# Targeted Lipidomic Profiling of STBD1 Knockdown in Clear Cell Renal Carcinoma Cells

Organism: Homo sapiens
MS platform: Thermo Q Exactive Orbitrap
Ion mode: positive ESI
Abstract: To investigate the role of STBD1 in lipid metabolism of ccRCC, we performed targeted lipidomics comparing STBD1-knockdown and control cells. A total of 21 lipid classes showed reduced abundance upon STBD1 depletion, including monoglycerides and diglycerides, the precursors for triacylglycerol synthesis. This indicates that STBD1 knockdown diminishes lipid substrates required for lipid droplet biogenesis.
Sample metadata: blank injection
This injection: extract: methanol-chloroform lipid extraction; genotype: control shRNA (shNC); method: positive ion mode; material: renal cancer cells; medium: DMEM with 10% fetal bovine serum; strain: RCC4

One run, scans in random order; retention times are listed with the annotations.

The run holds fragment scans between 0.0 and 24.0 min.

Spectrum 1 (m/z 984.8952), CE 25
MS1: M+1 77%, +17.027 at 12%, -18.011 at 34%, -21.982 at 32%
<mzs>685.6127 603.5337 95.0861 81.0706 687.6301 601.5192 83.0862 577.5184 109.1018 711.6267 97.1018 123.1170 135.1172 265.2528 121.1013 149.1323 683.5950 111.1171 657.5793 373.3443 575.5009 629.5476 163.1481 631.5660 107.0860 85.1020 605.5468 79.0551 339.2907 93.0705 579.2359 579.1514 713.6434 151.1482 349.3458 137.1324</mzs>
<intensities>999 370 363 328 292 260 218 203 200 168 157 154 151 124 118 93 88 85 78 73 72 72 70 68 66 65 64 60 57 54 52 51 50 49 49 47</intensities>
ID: Level 3: TG 60:4 | C63H114O6 | [M+NH4]+. Sum composition; the individual chains are not resolved. RT = 17.1 min.
Annotated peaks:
687.6301: C45H83O4+
339.2907: C21H39O3+
163.1481: C12H19+
151.1482: C11H19+
149.1323: C11H17+
137.1324: C10H17+
135.1172: C10H15+
123.1170: C9H15+
121.1013: C9H13+
111.1171: C8H15+
109.1018: C8H13+
107.0860: C8H11+
97.1018: C7H13+
95.0861: C7H11+
93.0705: C7H9+
85.1020: C6H13+
83.0862: C6H11+
81.0706: C6H9+
79.0551: C6H7+

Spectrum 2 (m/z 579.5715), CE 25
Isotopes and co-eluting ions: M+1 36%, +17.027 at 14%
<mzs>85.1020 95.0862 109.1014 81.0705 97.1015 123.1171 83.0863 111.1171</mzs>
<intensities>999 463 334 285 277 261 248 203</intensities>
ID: Ion C38H75O3+; neutral C38H74O3, RDBE 2; structure open. RT = 17.4 min.
Annotated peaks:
123.1171: C9H15+
111.1171: C8H15+
109.1014: C8H13+
97.1015: C7H13+
95.0862: C7H11+
85.1020: C6H13+
83.0863: C6H11+
81.0705: C6H9+

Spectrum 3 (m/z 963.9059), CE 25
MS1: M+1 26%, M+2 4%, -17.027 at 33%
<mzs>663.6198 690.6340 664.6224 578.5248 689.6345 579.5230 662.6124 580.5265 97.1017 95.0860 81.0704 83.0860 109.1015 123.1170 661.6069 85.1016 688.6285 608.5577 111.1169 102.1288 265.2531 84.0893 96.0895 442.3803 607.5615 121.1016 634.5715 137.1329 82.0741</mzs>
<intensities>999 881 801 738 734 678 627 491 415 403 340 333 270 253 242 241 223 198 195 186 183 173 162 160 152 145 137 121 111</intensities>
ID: The ion is C60H119N2O6+. This ion alone may not settle the call. RT = 17.3 min.
Annotated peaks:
689.6345: C44H83NO4+•
662.6124: C42H80NO4+
265.2531: C18H33O+
137.1329: C10H17+
123.1170: C9H15+
121.1016: C9H13+
111.1169: C8H15+
109.1015: C8H13+
102.1288: C6H16N+
97.1017: C7H13+
95.0860: C7H11+
85.1016: C6H13+
83.0860: C6H11+
81.0704: C6H9+

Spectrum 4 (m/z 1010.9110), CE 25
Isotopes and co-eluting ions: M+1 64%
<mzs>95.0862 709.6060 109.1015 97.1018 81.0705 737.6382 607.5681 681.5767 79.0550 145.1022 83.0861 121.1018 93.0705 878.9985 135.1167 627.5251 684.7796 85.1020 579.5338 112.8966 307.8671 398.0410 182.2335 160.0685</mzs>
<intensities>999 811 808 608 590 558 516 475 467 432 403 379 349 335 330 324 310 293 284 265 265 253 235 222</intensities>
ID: The ion is C65H120NO6+. RT = 17.2 min.
Annotated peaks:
737.6382: C48H83NO4+•
709.6060: C46H79NO4+•
627.5251: C40H69NO4+•
607.5681: C39H75O4+
145.1022: C11H13+
135.1167: C10H15+
121.1018: C9H13+
109.1015: C8H13+
97.1018: C7H13+
95.0862: C7H11+
93.0705: C7H9+
85.1020: C6H13+
83.0861: C6H11+
81.0705: C6H9+
79.0550: C6H7+

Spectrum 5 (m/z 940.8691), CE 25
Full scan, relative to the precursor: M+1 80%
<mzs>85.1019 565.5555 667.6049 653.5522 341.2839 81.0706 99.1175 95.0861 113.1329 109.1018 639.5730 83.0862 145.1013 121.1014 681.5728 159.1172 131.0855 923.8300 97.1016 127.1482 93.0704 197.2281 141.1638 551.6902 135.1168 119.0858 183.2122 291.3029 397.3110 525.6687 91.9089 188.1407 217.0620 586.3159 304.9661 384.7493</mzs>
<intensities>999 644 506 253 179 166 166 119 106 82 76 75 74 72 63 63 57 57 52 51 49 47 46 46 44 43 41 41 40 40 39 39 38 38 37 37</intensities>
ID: C61H114NO5+; most likely C61H110O5 as [M+NH4]+. No structure assigned. RT = 17.1 min.
Annotated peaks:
667.6049: C45H79O3+
639.5730: C43H75O3+
397.3110: C27H41O2+
197.2281: C14H29+
183.2122: C13H27+
159.1172: C12H15+
145.1013: C11H13+
141.1638: C10H21+
135.1168: C10H15+
131.0855: C10H11+
127.1482: C9H19+
121.1014: C9H13+
119.0858: C9H11+
113.1329: C8H17+
109.1018: C8H13+
99.1175: C7H15+
97.1016: C7H13+
95.0861: C7H11+
93.0704: C7H9+
85.1019: C6H13+
83.0862: C6H11+
81.0706: C6H9+

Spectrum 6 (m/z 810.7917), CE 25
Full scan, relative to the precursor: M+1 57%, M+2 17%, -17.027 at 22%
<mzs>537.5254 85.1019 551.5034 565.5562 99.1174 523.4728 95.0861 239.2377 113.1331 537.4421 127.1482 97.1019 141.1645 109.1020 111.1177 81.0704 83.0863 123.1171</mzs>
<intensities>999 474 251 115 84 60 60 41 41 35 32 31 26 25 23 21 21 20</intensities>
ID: C51H100O5, [M+NH4]+: TG O-48:0 or an isomer (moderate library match). Sum composition; the individual chains are not resolved. RT = 17.0 min.
Annotated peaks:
537.5254: C35H69O3+
239.2377: C16H31O+
141.1645: C10H21+
127.1482: C9H19+
123.1171: C9H15+
113.1331: C8H17+
109.1020: C8H13+
99.1174: C7H15+
95.0861: C7H11+
85.1019: C6H13+
83.0863: C6H11+

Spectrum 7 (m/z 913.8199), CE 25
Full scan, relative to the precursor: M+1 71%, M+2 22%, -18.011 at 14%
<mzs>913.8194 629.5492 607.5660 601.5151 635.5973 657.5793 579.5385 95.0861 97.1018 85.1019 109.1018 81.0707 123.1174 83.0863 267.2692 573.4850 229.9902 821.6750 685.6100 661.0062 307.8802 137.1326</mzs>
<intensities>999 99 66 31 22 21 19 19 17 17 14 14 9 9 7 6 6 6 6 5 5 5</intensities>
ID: C57H110NaO6+; most likely C57H110O6 as [M+Na]+. No structure assigned. Class: Glycerolipids. RT = 17.3 min.
Annotated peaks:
913.8194: C57H110NaO6+ (precursor)
635.5973: C39H80NaO4+
629.5492: C39H74NaO4+
607.5660: C37H76NaO4+
579.5385: C37H71O4+
267.2692: C18H35O+
137.1326: C10H17+
123.1174: C9H15+
109.1018: C8H13+
97.1018: C7H13+
95.0861: C7H11+
85.1019: C6H13+
83.0863: C6H11+
81.0707: C6H9+

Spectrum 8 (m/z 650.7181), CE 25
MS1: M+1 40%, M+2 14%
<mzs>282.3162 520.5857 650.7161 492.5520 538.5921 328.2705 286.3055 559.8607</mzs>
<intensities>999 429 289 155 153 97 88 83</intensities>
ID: The ion is C44H92NO+. RT = 17.9 min.
Annotated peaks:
650.7161: C44H92NO+ (precursor)
520.5857: C36H74N+
492.5520: C34H70N+
282.3162: C19H40N+

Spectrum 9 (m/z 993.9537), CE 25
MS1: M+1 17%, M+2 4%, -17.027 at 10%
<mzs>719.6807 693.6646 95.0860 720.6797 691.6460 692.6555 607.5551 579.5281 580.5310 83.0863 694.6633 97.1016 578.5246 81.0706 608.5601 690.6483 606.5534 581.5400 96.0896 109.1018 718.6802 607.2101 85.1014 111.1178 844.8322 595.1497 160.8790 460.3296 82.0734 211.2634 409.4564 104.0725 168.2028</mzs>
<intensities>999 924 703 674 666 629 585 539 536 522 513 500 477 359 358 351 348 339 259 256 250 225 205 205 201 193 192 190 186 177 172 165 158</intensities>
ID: The ion is C62H125N2O6+. This ion alone may not settle the call. RT = 17.7 min.
Annotated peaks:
580.5310: C36H70NO4+
111.1178: C8H15+
109.1018: C8H13+
97.1016: C7H13+
95.0860: C7H11+
85.1014: C6H13+
83.0863: C6H11+
81.0706: C6H9+

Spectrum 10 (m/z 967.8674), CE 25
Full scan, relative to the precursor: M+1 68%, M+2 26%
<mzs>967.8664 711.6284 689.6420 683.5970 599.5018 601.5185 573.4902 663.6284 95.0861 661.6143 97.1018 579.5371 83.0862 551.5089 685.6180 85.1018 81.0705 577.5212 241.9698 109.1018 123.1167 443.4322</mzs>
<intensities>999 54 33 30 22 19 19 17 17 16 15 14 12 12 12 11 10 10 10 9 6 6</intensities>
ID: Best ion formula, uncertain: C61H116NaO6+. RT = 17.5 min.
Annotated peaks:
967.8664: C61H116NaO6+ (precursor)
711.6284: C45H84NaO4+
685.6180: C45H81O4+
683.5970: C43H80NaO4+
663.6284: C41H84NaO4+
601.5185: C37H70NaO4+
123.1167: C9H15+
109.1018: C8H13+
97.1018: C7H13+
95.0861: C7H11+
85.1018: C6H13+
83.0862: C6H11+
81.0705: C6H9+

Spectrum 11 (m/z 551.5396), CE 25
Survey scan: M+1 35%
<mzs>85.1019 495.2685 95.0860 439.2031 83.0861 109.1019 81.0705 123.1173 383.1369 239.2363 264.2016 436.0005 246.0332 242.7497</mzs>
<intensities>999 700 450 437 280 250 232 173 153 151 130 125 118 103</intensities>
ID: The ion is C36H71O3+. RT = 17.1 min.
Annotated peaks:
123.1173: C9H15+
109.1019: C8H13+
95.0860: C7H11+
85.1019: C6H13+
83.0861: C6H11+
81.0705: C6H9+

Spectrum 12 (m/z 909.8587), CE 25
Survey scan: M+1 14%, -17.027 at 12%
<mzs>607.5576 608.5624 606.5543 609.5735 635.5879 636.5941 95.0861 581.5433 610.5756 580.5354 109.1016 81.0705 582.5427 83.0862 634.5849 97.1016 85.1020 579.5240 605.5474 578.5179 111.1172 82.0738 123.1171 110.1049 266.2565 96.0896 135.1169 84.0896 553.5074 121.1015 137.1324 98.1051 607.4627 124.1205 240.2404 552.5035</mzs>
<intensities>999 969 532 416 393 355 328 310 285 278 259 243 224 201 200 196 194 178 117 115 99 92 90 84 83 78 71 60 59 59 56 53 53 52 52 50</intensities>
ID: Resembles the [M+NH4]+ spectrum of TG 52:0 (m/z 880.8328); the precursor differs by +CH3N. 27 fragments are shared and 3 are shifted. Formula C56H109NO6, [M+NH4]+. The formula is firmer than the structure. RT = 17.1 min.
Annotated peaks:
552.5035: C34H66NO4+
137.1324: C10H17+
135.1169: C10H15+
123.1171: C9H15+
121.1015: C9H13+
111.1172: C8H15+
109.1016: C8H13+
97.1016: C7H13+
95.0861: C7H11+

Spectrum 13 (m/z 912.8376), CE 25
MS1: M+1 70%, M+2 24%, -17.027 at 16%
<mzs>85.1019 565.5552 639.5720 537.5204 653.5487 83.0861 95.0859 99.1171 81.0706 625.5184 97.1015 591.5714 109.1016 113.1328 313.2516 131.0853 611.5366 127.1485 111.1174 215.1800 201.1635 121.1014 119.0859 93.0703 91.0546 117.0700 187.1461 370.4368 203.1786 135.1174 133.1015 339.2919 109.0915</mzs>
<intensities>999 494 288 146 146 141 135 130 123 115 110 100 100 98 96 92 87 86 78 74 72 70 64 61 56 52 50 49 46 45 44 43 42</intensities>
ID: Best ion formula, uncertain: C59H110NO5+. RT = 16.9 min.
Annotated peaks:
339.2919: C21H39O3+
215.1800: C16H23+
135.1174: C10H15+
133.1015: C10H13+
131.0853: C10H11+
127.1485: C9H19+
121.1014: C9H13+
119.0859: C9H11+
117.0700: C9H9+
113.1328: C8H17+
111.1174: C8H15+
109.1016: C8H13+
99.1171: C7H15+
97.1015: C7H13+
95.0859: C7H11+
93.0703: C7H9+
91.0546: C7H7+
85.1019: C6H13+
83.0861: C6H11+
81.0706: C6H9+

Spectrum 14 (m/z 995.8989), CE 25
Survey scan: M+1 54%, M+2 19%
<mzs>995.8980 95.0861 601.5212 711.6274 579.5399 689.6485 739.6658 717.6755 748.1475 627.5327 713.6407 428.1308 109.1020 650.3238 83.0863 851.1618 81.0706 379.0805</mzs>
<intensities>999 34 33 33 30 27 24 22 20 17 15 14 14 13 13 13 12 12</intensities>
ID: Best ion formula, uncertain: C63H120NaO6+. RT = 17.7 min.
Annotated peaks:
995.8980: C63H120NaO6+ (precursor)
717.6755: C45H90NaO4+
711.6274: C45H84NaO4+
689.6485: C45H85O4+
579.5399: C37H71O4+
109.1020: C8H13+
95.0861: C7H11+
83.0863: C6H11+
81.0706: C6H9+

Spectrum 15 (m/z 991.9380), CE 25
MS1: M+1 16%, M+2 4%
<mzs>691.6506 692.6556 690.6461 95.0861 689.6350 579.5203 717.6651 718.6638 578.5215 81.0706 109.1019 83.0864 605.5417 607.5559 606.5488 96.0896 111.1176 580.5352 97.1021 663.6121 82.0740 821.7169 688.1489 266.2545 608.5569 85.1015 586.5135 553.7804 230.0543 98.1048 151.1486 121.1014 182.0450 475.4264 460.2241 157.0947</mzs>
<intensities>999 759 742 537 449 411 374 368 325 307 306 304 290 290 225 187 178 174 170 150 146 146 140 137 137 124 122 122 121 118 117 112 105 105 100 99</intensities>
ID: The ion is C62H123N2O6+. This ion alone may not settle the call. RT = 17.5 min.
Annotated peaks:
718.6638: C45H86N2O4+•
717.6651: C46H87NO4+•
689.6350: C44H83NO4+•
606.5488: C38H72NO4+
605.5417: C38H71NO4+•
580.5352: C36H70NO4+
182.0450: C8H8NO4+
151.1486: C11H19+
121.1014: C9H13+
111.1176: C8H15+
109.1019: C8H13+
97.1021: C7H13+
95.0861: C7H11+
85.1015: C6H13+
83.0864: C6H11+
81.0706: C6H9+

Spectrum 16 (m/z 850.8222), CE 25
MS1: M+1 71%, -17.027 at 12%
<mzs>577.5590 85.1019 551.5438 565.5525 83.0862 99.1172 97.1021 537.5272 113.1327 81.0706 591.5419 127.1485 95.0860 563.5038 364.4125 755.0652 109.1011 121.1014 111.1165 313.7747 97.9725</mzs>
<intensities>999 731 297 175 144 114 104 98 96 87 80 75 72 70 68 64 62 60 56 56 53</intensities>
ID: C54H108NO5+; most likely C54H104O5 as [M+NH4]+. No structure assigned. RT = 17.1 min.
Annotated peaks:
577.5590: C38H73O3+
551.5438: C36H71O3+
537.5272: C35H69O3+
127.1485: C9H19+
121.1014: C9H13+
113.1327: C8H17+
111.1165: C8H15+
109.1011: C8H13+
99.1172: C7H15+
97.1021: C7H13+
95.0860: C7H11+
85.1019: C6H13+
83.0862: C6H11+
81.0706: C6H9+

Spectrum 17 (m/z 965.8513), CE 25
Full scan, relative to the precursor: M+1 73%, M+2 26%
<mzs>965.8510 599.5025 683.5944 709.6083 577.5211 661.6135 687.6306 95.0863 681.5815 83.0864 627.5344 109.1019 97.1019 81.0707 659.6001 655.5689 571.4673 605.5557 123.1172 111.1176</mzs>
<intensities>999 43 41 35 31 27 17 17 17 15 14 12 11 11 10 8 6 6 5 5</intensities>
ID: Best ion formula, uncertain: C61H114NaO6+. RT = 17.3 min.
Annotated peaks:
965.8510: C61H114NaO6+ (precursor)
681.5815: C43H78NaO4+
661.6135: C41H82NaO4+
627.5344: C39H72NaO4+
605.5557: C39H73O4+
599.5025: C37H68NaO4+
123.1172: C9H15+
111.1176: C8H15+
109.1019: C8H13+
97.1019: C7H13+
95.0863: C7H11+
83.0864: C6H11+
81.0707: C6H9+
